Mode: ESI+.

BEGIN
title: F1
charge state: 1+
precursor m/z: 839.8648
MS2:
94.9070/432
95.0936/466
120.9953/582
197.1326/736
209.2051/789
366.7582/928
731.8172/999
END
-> No confident match or formula. Retention time: 12.0 min. Collision energy 35.

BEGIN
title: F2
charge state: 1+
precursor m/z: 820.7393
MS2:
95.0854/144 (C7H11+)
97.1010/56 (C7H13+)
109.1010/90 (C8H13+)
121.1011/81 (C9H13+)
135.1167/72 (C10H15+)
521.4570/999 (C33H61O4+)
547.4727/381 (C35H63O4+)
549.4880/975 (C35H65O4+)
575.5038/469 (C37H67O4+)
603.5351/212 (C39H71O4+)
END
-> triacylglycerol; TG 48:2; C51H94O6; [M+NH4]+. Retention time: 11.9 min. Collision energy 35.

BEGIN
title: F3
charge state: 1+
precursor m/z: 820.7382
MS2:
95.0852/223 (C7H11+)
109.1009/159 (C8H13+)
121.1009/96 (C9H13+)
521.4567/769 (C33H61O4+)
523.4722/562 (C33H63O4+)
547.4722/999 (C35H63O4+)
549.4878/611 (C35H65O4+)
575.5035/548 (C37H67O4+)
577.5188/235 (C37H69O4+)
603.5350/117 (C39H71O4+)
END
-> [M+NH4]+ of TG 48:2, C51H94O6 (rule-based lipid annotation). Sum composition; the individual chains are not resolved. Retention time: 12.1 min. Collision energy 35.

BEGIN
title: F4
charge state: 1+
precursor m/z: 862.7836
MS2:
95.0854/383 (C7H11+)
521.4558/318 (C33H61O4+)
549.4882/740 (C35H65O4+)
551.5054/339
563.4659/696 (C35H63O5+)
575.5012/519 (C37H67O4+)
577.5137/378
589.4825/999
679.6194/328 (C43H83O5+)
829.5420/313
END
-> Lipid: TG 51:2 (C54H100O6, [M+NH4]+). Sum composition; the individual chains are not resolved. Retention time: 11.9 min. Collision energy 35.

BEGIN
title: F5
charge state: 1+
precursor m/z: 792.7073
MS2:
87.0439/221 (C4H7O2+)
89.0595/954
117.0908/183 (C6H13O2+)
133.0857/999
177.1122/292
221.1381/204
493.3882/499 (C30H53O5+)
519.4406/232 (C33H59O4+)
521.4572/381 (C33H61O4+)
603.5341/273 (C39H71O4+)
END
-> Lipid: TG 46:2 (C49H90O6, [M+NH4]+). Retention time: 12.0 min. Collision energy 35.

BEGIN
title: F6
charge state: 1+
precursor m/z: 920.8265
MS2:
95.0852/114 (C7H11+)
109.1008/88 (C8H13+)
477.3939/71 (C30H53O4+)
493.3888/106 (C30H53O5+)
601.5186/343
603.5340/244 (C39H71O4+)
605.5501/999 (C39H73O4+)
619.5292/401 (C39H71O5+)
621.5444/281 (C39H73O5+)
852.7116/228
END
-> Composition C57H110NO7+; not identified further. Likely class: Glycerolipids. Confidence 0.99. Retention time: 12.0 min. Collision energy 35.

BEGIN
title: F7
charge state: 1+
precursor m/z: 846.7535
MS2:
95.0852/265 (C7H11+)
109.1009/144 (C8H13+)
121.1008/139 (C9H13+)
135.1164/108 (C10H15+)
237.2212/112 (C16H29O+)
547.4719/699 (C35H63O4+)
549.4874/898 (C35H65O4+)
573.4873/614 (C37H65O4+)
575.5031/999 (C37H67O4+)
601.5193/270 (C39H69O4+)
END
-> [M+NH4]+ of TG 50:3, C53H96O6 (rule-based lipid annotation). Retention time: 12.0 min. Collision energy 35.

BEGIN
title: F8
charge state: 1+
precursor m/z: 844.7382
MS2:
95.0852/151 (C7H11+)
523.4724/151 (C33H63O4+)
545.4569/378 (C35H61O4+)
547.4725/952 (C35H63O4+)
549.4880/340 (C35H65O4+)
571.4722/288 (C37H63O4+)
573.4880/999 (C37H65O4+)
575.5037/116 (C37H67O4+)
599.5038/239 (C39H67O4+)
601.5193/214 (C39H69O4+)
END
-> [M+NH4]+ of TG 50:4, C53H94O6 (rule-based lipid annotation). Only the total of carbons and double bonds is known. Retention time: 11.8 min. Collision energy 35.

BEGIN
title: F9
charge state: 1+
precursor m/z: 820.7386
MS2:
95.0853/157 (C7H11+)
109.1009/108 (C8H13+)
135.1166/76 (C10H15+)
521.4565/999 (C33H61O4+)
523.4722/300 (C33H63O4+)
547.4721/873 (C35H63O4+)
549.4877/811 (C35H65O4+)
575.5033/470 (C37H67O4+)
577.5186/269 (C37H69O4+)
603.5347/216 (C39H71O4+)
END
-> [M+NH4]+ of TG 48:2, C51H94O6 (rule-based lipid annotation). Only the total of carbons and double bonds is known. Retention time: 12.0 min. Collision energy 35.

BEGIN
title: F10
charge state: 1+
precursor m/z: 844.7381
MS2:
95.0853/425 (C7H11+)
103.9633/339
123.8771/460
175.0598/513 (C7H11O5+)
182.1909/581 (C12H24N+)
349.1122/590
547.4751/759
573.4875/999 (C37H65O4+)
END
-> Composition C53H98NO6+; not identified further. Confidence 0.98. Retention time: 11.9 min. Collision energy 35.

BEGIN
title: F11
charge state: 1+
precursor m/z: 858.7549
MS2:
95.0853/344 (C7H11+)
561.4831/432
562.4914/989
563.4954/999
565.5099/349
574.4908/350
575.4957/431
589.5101/350
600.5067/378
601.5107/596
END
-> [M+NH4]+ of TG 51:4, C54H96O6 (rule-based lipid annotation). Sum composition; the individual chains are not resolved. Retention time: 11.8 min. Collision energy 35.

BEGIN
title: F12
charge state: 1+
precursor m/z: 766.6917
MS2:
95.0855/183 (C7H11+)
109.1010/195 (C8H13+)
467.3734/783 (C28H51O5+)
467.4102/621 (C29H55O4+)
493.3886/815
493.4261/999 (C31H57O4+)
495.4409/593 (C31H59O4+)
521.4574/659 (C33H61O4+)
549.4880/975 (C35H65O4+)
577.5198/758 (C37H69O4+)
END
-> C47H92NO6+; most likely C47H88O6 as [M+NH4]+. No structure assigned. Likely class: Glycerolipids. Confidence 0.97. Retention time: 11.8 min. Collision energy 35.

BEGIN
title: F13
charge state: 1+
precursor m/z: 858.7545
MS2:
95.0853/490 (C7H11+)
133.0857/630
561.4841/569
562.4919/639
563.4979/999
564.5068/631
565.5101/505
601.5139/716
603.5275/441
843.6387/429
END
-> [M+NH4]+ of TG 51:4, C54H96O6 (rule-based lipid annotation). Sum composition; the individual chains are not resolved. Retention time: 11.9 min. Collision energy 35.

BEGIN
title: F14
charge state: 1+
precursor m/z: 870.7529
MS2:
95.0854/168 (C7H11+)
109.1011/80 (C8H13+)
121.1010/95 (C9H13+)
123.1167/56 (C9H15+)
135.1167/66 (C10H15+)
263.2369/65 (C18H31O+)
573.4876/957 (C37H65O4+)
575.5032/898 (C37H67O4+)
601.5189/999 (C39H69O4+)
855.7420/65
END
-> Best ion formula, uncertain: C55H100NO6+. Retention time: 11.9 min. Collision energy 35.

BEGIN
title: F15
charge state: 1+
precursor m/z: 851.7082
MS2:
95.0851/14 (C7H11+)
547.4723/15 (C35H63O4+)
549.4874/20 (C35H65O4+)
569.4554/13 (C37H61O4+)
571.4686/13
573.4872/13 (C37H65O4+)
575.5017/16
595.4701/10 (C37H64NaO4+)
597.4854/21
851.7089/999 (precursor)
END
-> C53H96NaO6+; most likely C53H96O6 as [M+Na]+. No structure assigned. Confidence 0.93. Retention time: 12.0 min. Collision energy 35.

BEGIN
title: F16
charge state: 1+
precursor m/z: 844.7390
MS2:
95.0853/128 (C7H11+)
203.1792/119 (C15H23+)
285.2423/116 (C17H33O3+)
287.2368/141 (C20H31O+)
313.2736/134 (C19H37O3+)
523.4722/999 (C33H63O4+)
547.4725/129 (C35H63O4+)
571.4719/301 (C37H63O4+)
577.5189/275 (C37H69O4+)
599.5037/247 (C39H67O4+)
END
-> C53H98NO6+; most likely C53H94O6 as [M+NH4]+. No structure assigned. Confidence 0.95. Retention time: 11.9 min. Collision energy 35.

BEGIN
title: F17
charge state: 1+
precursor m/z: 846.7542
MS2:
95.0853/202 (C7H11+)
109.1010/99 (C8H13+)
121.1010/114 (C9H13+)
547.4705/273 (C35H63O4+)
549.4875/999 (C35H65O4+)
573.4869/713 (C37H65O4+)
575.5018/492 (C37H67O4+)
577.5131/143
601.5184/215 (C39H69O4+)
829.7266/245 (C53H97O6+ (loss of NH3))
END
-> Level 3: TG 50:3 | C53H96O6 | [M+NH4]+. Sum composition; the individual chains are not resolved. Retention time: 11.8 min. Collision energy 35.

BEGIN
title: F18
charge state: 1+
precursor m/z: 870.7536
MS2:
133.1010/204 (C10H13+)
313.2738/234 (C19H37O3+)
523.4719/474 (C33H63O4+)
549.4866/999 (C35H65O4+)
551.5034/851 (C35H67O4+)
571.4717/549 (C37H63O4+)
573.4878/484 (C37H65O4+)
575.5039/466 (C37H67O4+)
597.4876/629 (C39H65O4+)
599.5030/659 (C39H67O4+)
END
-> Lipid: TG 52:5 (C55H96O6, [M+NH4]+). Only the total of carbons and double bonds is known. Retention time: 12.0 min. Collision energy 35.

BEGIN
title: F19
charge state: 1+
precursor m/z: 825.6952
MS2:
95.0852/10 (C7H11+)
521.4560/19 (C33H61O4+)
543.4383/21
547.4714/14 (C35H63O4+)
549.4871/16 (C35H65O4+)
569.4529/20 (C35H62NaO4+)
571.4697/13
597.4844/11 (C37H66NaO4+)
603.5350/7 (C39H71O4+)
825.6934/999 (precursor)
END
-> C51H94NaO6+; most likely C51H94O6 as [M+Na]+. No structure assigned. Confidence 0.96. Retention time: 12.0 min. Collision energy 35.

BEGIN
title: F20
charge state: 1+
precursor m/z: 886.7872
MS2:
273.1846/419 (C18H25O2+)
275.2005/623 (C18H27O2+)
577.5181/476 (C37H69O4+)
587.4975/360
588.5071/514
589.5104/592
600.5063/393
601.5109/589
613.4822/664
869.7236/999
END
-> [M+NH4]+ of TG 53:4, C56H100O6 (rule-based lipid annotation). Retention time: 11.9 min. Collision energy 35.

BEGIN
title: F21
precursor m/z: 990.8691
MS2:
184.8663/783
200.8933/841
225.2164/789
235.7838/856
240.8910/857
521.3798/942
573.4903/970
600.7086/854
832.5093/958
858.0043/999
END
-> No confident match or formula. Retention time: 11.8 min. Collision energy 35.

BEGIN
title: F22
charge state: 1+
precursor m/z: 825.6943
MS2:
95.0853/11 (C7H11+)
521.4572/13 (C33H61O4+)
523.4719/10 (C33H63O4+)
543.4409/9 (C35H59O4+)
547.4727/14 (C35H63O4+)
549.4879/14 (C35H65O4+)
569.4531/20 (C35H62NaO4+)
575.5016/11
597.4838/14 (C37H66NaO4+)
825.6934/999 (precursor)
END
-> C51H94NaO6+; most likely C51H94O6 as [M+Na]+. No structure assigned. Confidence 0.98. Retention time: 12.0 min. Collision energy 35.

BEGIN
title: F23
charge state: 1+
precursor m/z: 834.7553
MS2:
89.0595/211
95.0853/129 (C7H11+)
109.1010/89 (C8H13+)
133.0857/206
177.1120/110
535.4719/757 (C34H63O4+)
547.4719/344 (C35H63O4+)
563.5031/999 (C36H67O4+)
575.5031/555 (C37H67O4+)
817.5864/88
END
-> Lipid: TG 49:2 (C52H96O6, [M+NH4]+). Sum composition; the individual chains are not resolved. Retention time: 12.0 min. Collision energy 35.

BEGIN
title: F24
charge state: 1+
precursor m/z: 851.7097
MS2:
95.0852/10 (C7H11+)
121.1010/7 (C9H13+)
265.2522/7 (C18H33O+)
547.4722/28 (C35H63O4+)
569.4535/29
575.5031/34 (C37H67O4+)
578.5126/10
579.5140/9 (C40H67O2+)
597.4854/43
851.7087/999 (precursor)
END
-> C53H96NaO6+; most likely C53H96O6 as [M+Na]+. No structure assigned. Confidence 0.93. Retention time: 11.9 min. Collision energy 35.

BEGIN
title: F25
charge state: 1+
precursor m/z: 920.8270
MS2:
95.0853/184 (C7H11+)
109.1009/122 (C8H13+)
263.2368/118 (C18H31O+)
601.5190/356
603.5349/344 (C39H71O4+)
605.5499/999 (C39H73O4+)
619.5297/485 (C39H71O5+)
621.5450/369 (C39H73O5+)
647.5601/95 (C41H75O5+)
852.7136/167
END
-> Composition C57H110NO7+; not identified further. Likely class: Glycerolipids. Confidence 0.99. Retention time: 11.9 min. Collision energy 35.

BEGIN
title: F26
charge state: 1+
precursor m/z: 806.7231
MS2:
95.0853/265 (C7H11+)
507.4408/698 (C32H59O4+)
509.4565/572 (C32H61O4+)
521.4563/655 (C33H61O4+)
533.4564/749 (C34H61O4+)
535.4719/999 (C34H63O4+)
547.4720/676 (C35H63O4+)
549.4873/614 (C35H65O4+)
561.4868/618 (C36H65O4+)
563.5028/357 (C36H67O4+)
END
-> Lipid: TG 47:2 (C50H92O6, [M+NH4]+). Only the total of carbons and double bonds is known. Retention time: 11.8 min. Collision energy 35.

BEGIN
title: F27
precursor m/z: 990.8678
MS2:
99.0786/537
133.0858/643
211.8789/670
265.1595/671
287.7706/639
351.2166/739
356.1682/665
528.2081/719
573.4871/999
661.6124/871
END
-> No confident match or formula. Retention time: 11.8 min. Collision energy 35.

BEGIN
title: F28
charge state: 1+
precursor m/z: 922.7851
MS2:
95.0852/249 (C7H11+)
313.2524/158 (C22H33O+)
575.5033/999 (C37H67O4+)
601.5192/474 (C39H69O4+)
607.5651/191 (C39H75O4+)
623.5031/474 (C41H67O4+)
625.5189/692 (C41H69O4+)
649.5188/545 (C43H69O4+)
651.5347/315 (C43H71O4+)
905.7592/151 (C59H101O6+ (loss of NH3))
END
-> Level 3: TG 56:7 | C59H100O6 | [M+NH4]+. Retention time: 11.8 min. Collision energy 35.

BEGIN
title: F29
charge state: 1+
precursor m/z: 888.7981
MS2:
93.0697/125 (C7H9+)
95.0853/152 (C7H11+)
179.1429/156 (C12H19O+)
277.2158/455 (C18H29O2+)
575.5037/351 (C37H67O4+)
577.5180/635 (C37H69O4+)
589.4821/999 (C37H65O5+)
615.4969/775
617.5131/246 (C39H69O5+)
853.7296/124
END
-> [M+NH4]+ of TG 53:3, C56H102O6 (rule-based lipid annotation). Only the total of carbons and double bonds is known. Retention time: 12.0 min. Collision energy 35.

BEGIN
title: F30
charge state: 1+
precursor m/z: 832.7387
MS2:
95.0850/196 (C7H11+)
533.4560/434 (C34H61O4+)
535.4717/961 (C34H63O4+)
547.4716/491 (C35H63O4+)
559.4716/169 (C36H63O4+)
561.4870/999 (C36H65O4+)
573.4873/584 (C37H65O4+)
575.5032/221 (C37H67O4+)
587.5035/216 (C38H67O4+)
589.5188/172 (C38H69O4+)
END
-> [M+NH4]+ of TG 49:3, C52H94O6 (rule-based lipid annotation). Retention time: 11.8 min. Collision energy 35.

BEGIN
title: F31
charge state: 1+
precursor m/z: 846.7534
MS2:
95.0854/70 (C7H11+)
97.1010/34
109.1010/36
121.1010/58 (C9H13+)
135.1167/50 (C10H15+)
237.2212/46 (C16H29O+)
547.4725/694 (C35H63O4+)
549.4873/31
575.5034/999 (C37H67O4+)
603.5349/42 (C39H71O4+)
END
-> Level 3: TG 50:3 | C53H96O6 | [M+NH4]+. Only the total of carbons and double bonds is known. Retention time: 11.9 min. Collision energy 35.

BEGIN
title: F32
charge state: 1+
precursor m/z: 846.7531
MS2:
95.0852/86 (C7H11+)
97.1009/48 (C7H13+)
109.1009/52 (C8H13+)
121.1009/86 (C9H13+)
135.1165/82 (C10H15+)
237.2210/58 (C16H29O+)
265.2523/41 (C18H33O+)
547.4722/769 (C35H63O4+)
575.5034/999 (C37H67O4+)
603.5342/69 (C39H71O4+)
END
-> triacylglycerol; TG 50:3; C53H96O6; [M+NH4]+. Only the total of carbons and double bonds is known. Retention time: 11.9 min. Collision energy 35.

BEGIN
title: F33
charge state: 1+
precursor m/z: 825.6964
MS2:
95.0853/12 (C7H11+)
109.1011/8 (C8H13+)
521.4552/18 (C33H61O4+)
543.4379/21
549.4883/20 (C35H65O4+)
569.4528/6 (C35H62NaO4+)
571.4695/22
575.5048/7
597.4850/13 (C37H66NaO4+)
825.6942/999 (precursor)
END
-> C51H94NaO6+; most likely C51H94O6 as [M+Na]+. No structure assigned. Confidence 0.97. Retention time: 11.9 min. Collision energy 35.

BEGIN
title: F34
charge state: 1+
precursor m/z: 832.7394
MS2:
95.0853/227 (C7H11+)
533.4564/567 (C34H61O4+)
535.4722/728 (C34H63O4+)
537.4873/194 (C34H65O4+)
547.4722/552 (C35H63O4+)
559.4716/358 (C36H63O4+)
561.4874/999 (C36H65O4+)
573.4875/557 (C37H65O4+)
575.5032/724 (C37H67O4+)
587.5029/230 (C38H67O4+)
END
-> Level 3: TG 49:3 | C52H94O6 | [M+NH4]+. Retention time: 11.8 min. Collision energy 35.

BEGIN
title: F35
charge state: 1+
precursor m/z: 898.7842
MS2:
93.0696/34
95.0852/88 (C7H11+)
109.1009/49 (C8H13+)
121.1009/36
263.2367/49 (C18H31O+)
599.5034/585 (C39H67O4+)
601.5188/999 (C39H69O4+)
881.7586/75 (C57H101O6+ (loss of NH3))
END
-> Level 3: TG 54:5 | C57H100O6 | [M+NH4]+. Retention time: 12.0 min. Collision energy 35.

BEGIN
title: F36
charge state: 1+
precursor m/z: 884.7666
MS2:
95.0855/325 (C7H11+)
121.1010/241 (C9H13+)
287.2361/180 (C20H31O+)
563.5038/999 (C36H67O4+)
575.5018/286 (C37H67O4+)
585.4886/565 (C38H65O4+)
587.5043/884 (C38H67O4+)
589.5184/382 (C38H69O4+)
599.5031/836 (C39H67O4+)
826.6993/366
END
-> Level 3: TG 53:5 | C56H98O6 | [M+NH4]+. Retention time: 12.0 min. Collision energy 35.

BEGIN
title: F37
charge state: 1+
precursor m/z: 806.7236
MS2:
313.2744/156
507.4413/400 (C32H59O4+)
521.4569/298 (C33H61O4+)
533.4573/512 (C34H61O4+)
535.4719/514 (C34H63O4+)
547.4725/156 (C35H63O4+)
549.4882/999 (C35H65O4+)
561.4885/175 (C36H65O4+)
563.5034/157 (C36H67O4+)
577.5193/318 (C37H69O4+)
END
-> [M+NH4]+ of TG 47:2, C50H92O6 (rule-based lipid annotation). Retention time: 11.9 min. Collision energy 35.

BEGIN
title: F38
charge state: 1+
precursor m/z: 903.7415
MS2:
95.0852/11 (C7H11+)
599.5038/14 (C39H67O4+)
601.5181/32 (C39H69O4+)
602.5160/8
603.5224/11
604.5255/13
605.5317/11
621.4848/37
623.5007/36
903.7402/999 (precursor)
END
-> C57H100NaO6+; most likely C57H100O6 as [M+Na]+. No structure assigned. Likely class: Glycerolipids. Confidence 0.92. Retention time: 12.0 min. Collision energy 35.

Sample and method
Sample origin: Homo sapiens
Mass spectrometer: Obitrap ID-X Tribrid
Decomposition stage: Fresh
Clinical group: deceased body donor
Time: 2-10 days (fresh, pre-placement)
Material: tibial bone
Method: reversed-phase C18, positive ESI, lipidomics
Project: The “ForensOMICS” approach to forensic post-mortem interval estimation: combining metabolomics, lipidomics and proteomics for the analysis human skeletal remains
